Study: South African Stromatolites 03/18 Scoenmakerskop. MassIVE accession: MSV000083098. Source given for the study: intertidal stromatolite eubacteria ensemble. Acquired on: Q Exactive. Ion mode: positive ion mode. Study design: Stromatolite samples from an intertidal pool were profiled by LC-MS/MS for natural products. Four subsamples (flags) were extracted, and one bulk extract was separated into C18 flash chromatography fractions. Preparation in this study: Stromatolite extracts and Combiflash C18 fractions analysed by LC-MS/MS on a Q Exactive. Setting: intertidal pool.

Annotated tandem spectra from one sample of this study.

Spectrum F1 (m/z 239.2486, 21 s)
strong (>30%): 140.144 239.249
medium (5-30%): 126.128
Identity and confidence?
Likely formula C15H30N2 ([M+H]+, ion C15H31N2+). (p = 0.98).
Assigned peaks: 126.128: C8H16N+ | 140.144: C9H18N+ | 239.249: C15H31N2+ (precursor)

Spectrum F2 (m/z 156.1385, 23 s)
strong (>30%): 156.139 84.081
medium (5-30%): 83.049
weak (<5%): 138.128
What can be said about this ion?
Ion formula C9H18NO+; adduct and structure open. (p = 1.00).
Assigned peaks: 83.049: C5H7O+ | 84.081: C5H10N+ | 138.128: C9H16N+ | 156.139: C9H18NO+ (precursor)

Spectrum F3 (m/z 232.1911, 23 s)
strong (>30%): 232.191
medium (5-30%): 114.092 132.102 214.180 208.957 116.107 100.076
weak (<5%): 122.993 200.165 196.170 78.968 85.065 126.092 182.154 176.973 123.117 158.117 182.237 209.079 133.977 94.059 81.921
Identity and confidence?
Ion formula C12H26NO3+; adduct and structure open. (p = 0.98).
Assigned peaks: 85.065: C5H9O+ | 100.076: C5H10NO+ | 114.092: C6H12NO+ | 116.107: C6H14NO+ | 123.117: C9H15+ | 126.092: C7H12NO+ | 132.102: C6H14NO2+ | 158.117: C8H16NO2+ | 182.154: C11H20NO+ | 196.170: C12H22NO+ | 200.165: C11H22NO2+ | 214.180: C12H24NO2+ | 232.191: C12H26NO3+ (precursor)
